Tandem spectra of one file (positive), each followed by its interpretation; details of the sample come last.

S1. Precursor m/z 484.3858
Abundant (over 33%) at m/z 85.1013 [C6H13+] 89.0598 [C4H9O2+] 133.0860 [C6H13O3+].
Less abundant (8 to 33%) at m/z 83.0857 [C6H11+] 177.1122 [C8H17O4+] 467.3590 [C24H51O8+ (NH3 lost)].
Low abundance (up to 8%) at m/z 117.0910 [C6H13O2+] 141.1631 [C10H21+] 273.2431 327.2022 [C14H31O8+ (C10H23N lost)] 468.3615.
Annotation: Likely formula C24H50O8 ([M+NH4]+, ion C24H54NO8+). Likely class: Organooxygen compounds. Estimated probability 0.98. RT = 607 s.
Chance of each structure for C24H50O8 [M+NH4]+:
CCCCCCCCCCOCCOCCOCCOCCOCCOCCOCCO: 0.50
not listed: 0.50

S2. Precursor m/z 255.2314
Abundant (over 33%) at m/z 81.0701 [C6H9+ (C10H22O2 lost)] 83.0857 [C6H11+ (C10H20O2 lost)] 85.1013 [C6H13+ (C10H18O2 lost)] 95.0855 [C7H11+ (C9H20O2 lost)] 97.1013 [C7H13+ (C9H18O2 lost)] 109.1012 [C8H13+ (C8H18O2 lost)] 121.1012 [C9H13+ (C7H18O2 lost)] 135.1169 [C10H15+ (C6H16O2 lost)] 149.1328 163.1485 219.2103 [C16H27+ (2 H2O lost)].
Less abundant (8 to 33%) at m/z 93.0698 [C7H9+ (C9H22O2 lost)] 97.0649 [C6H9O+ (C10H22O lost)] 107.0856 [C8H11+ (C8H20O2 lost)] 123.1167 [C9H15+ (C7H16O2 lost)] 125.0959 [C8H13O+ (C8H18O lost)] 220.2130 237.2202 [C16H29O+ (H2O lost)].
Annotation: The ion is C16H31O2+. Likely class: Fatty Acyls. Estimated probability 1.00. RT = 612 s

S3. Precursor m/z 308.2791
Abundant (over 33%) at m/z 89.0598 151.0966 [C6H15O4+ (C10H23N lost)].
Less abundant (8 to 33%) at m/z 85.1014 [C6H13+] 90.9768 133.0861 291.2553.
Low abundance (up to 8%) at m/z 292.2536.
Annotation: Likely formula C16H34O4 ([M+NH4]+, ion C16H38NO4+). Likely class: Organooxygen compounds. Estimated probability 0.96. RT = 621 s.
Chance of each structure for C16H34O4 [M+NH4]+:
2-[2-(2-decoxyethoxy)ethoxy]ethanol, CCCCCCCCCCOCCOCCOCCO: 0.49
2-[2-[2-(8-methylnonoxy)ethoxy]ethoxy]ethanol, CC(C)CCCCCCCOCCOCCOCCO: 0.14
2-[2-[2-(3-methylnonoxy)ethoxy]ethoxy]ethanol, CCCCCCC(C)CCOCCOCCOCCO: 0.06
2-[2-[2-(7-methylnonoxy)ethoxy]ethoxy]ethanol, CCC(C)CCCCCCOCCOCCOCCO: 0.04
not listed: 0.27

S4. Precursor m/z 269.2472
Abundant (over 33%) at m/z 95.0855 [C7H11+ (C10H22O2 lost)] 109.1013 [C8H13+ (C9H20O2 lost)] 123.1169 [C9H15+ (C8H18O2 lost)] 137.1328 [C10H17+ (C7H16O2 lost)].
Less abundant (8 to 33%) at m/z 81.0701 [C6H9+ (C11H24O2 lost)] 83.0858 [C6H11+ (C11H22O2 lost)] 85.1013 [C6H13+ (C11H20O2 lost)] 97.1012 [C7H13+ (C10H20O2 lost)] 107.0854 [C8H11+ (C9H22O2 lost)] 111.1169 [C8H15+ (C9H18O2 lost)] 121.1012 [C9H13+ (C8H20O2 lost)] 127.1116 [C8H15O+ (C9H18O lost)] 135.1165 [C10H15+ (C7H18O2 lost)] 149.1328 151.1478 [C11H19+ (C6H14O2 lost)] 184.8894 191.1797 [C14H23+ (C3H10O2 lost)] 233.2262 [C17H29+ (2 H2O lost)].
Annotation: Likely formula C17H32O2 ([M+H]+, ion C17H33O2+). Estimated probability 0.83. RT = 631 s

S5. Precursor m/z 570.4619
Abundant (over 33%) at m/z 89.0599 [C4H9O2+] 133.0860 [C6H13O3+].
Less abundant (8 to 33%) at m/z 85.1014 [C6H13+] 177.1124 [C8H17O4+] 371.2275 [C16H35O9+ (C13H29N lost)].
Low abundance (up to 8%) at m/z 87.0441 [C4H7O2+] 90.0635 117.0910 [C6H13O2+] 134.0896 162.9982 447.3458 553.4305 [C29H61O9+ (NH3 lost)].
Annotation: Likely formula C29H60O9 ([M+NH4]+, ion C29H64NO9+). Likely class: Organooxygen compounds. Estimated probability 0.97. RT = 651 s.
Chance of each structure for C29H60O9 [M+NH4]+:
CCCCCCCCCCCCCOCCOCCOCCOCCOCCOCCOCCOCCO: 0.30
CC(C)CCCCCCCCCCOCCOCCOCCOCCOCCOCCOCCOCCO: 0.07
not listed: 0.63

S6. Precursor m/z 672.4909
Abundant (over 33%) at m/z 87.0442 [C4H7O2+] 89.0600 [C4H9O2+].
Less abundant (8 to 33%) at m/z 85.1014 [C6H13+] 133.0862 [C6H13O3+] 672.4880 [C33H70NO12+ (precursor)].
Low abundance (up to 8%) at m/z 117.0909 [C6H13O2+] 177.1125 [C8H17O4+] 205.1070 [C9H17O5+] 234.1858 [C15H24NO+].
Annotation: Likely formula C33H66O12 ([M+NH4]+, ion C33H70NO12+). Estimated probability 0.97. RT = 662 s.
Chance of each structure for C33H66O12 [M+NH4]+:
CCCCCCCCCCCCOCCOCCOCCOCCOCCOCCOCCOCCOCCOCCC(=O)O: 0.15
CCCCCCCCCCCCOCCOCCOCCOCCOCCOCCOCCOCCOCCOCC(=O)OC: 0.09
CCCCCCCCCCCOCCOCCOCCOCCOCCOCCOCCOCCOCCOCCC(=O)OC (in silico): 0.07
not listed: 0.69

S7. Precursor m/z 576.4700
Abundant (over 33%) at m/z 105.0006 [C3H5O2S+].
Less abundant (8 to 33%) at m/z 85.1014 [C6H13+] 87.0442 [C4H7O2+] 97.1012 [C7H13+] 111.1168 [C8H15+] 123.0112 [C3H7O3S+] 345.2104 531.4078 [C30H59O5S+ (C2H7N lost)].
Low abundance (up to 8%) at m/z 83.0857 [C6H11+] 273.1879 [C15H29O2S+] 291.1984 [C15H31O3S+].
Annotation: Likely formula C32H62O5S ([M+NH4]+, ion C32H66NO5S+). Likely class: Carboxylic acids and derivatives. Estimated probability 0.93. RT = 675 s

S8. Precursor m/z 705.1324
Abundant (over 33%) at m/z 90.9768 158.9638 226.9514 495.2656 705.1322 [C26H30FN4O16S+ (precursor)].
Less abundant (8 to 33%) at m/z 87.0443 [C4H7O2+] 129.9878 228.9549 265.9626 362.9283 439.2023 [C25H28FN2O4+] 551.3262 607.3901 690.4688.
Low abundance (up to 8%) at m/z 89.0598 [C4H9O2+] 160.9690 181.2335 498.6068.
Annotation: Formula only (level 4): C26H29FN4O16S, [M+H]+. RT = 775 s

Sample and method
Acquired on: Q Exactive
Run type: blank
Method: positive mode
Study: Marine DOM Hawaii K-Bay Survey
Keywords: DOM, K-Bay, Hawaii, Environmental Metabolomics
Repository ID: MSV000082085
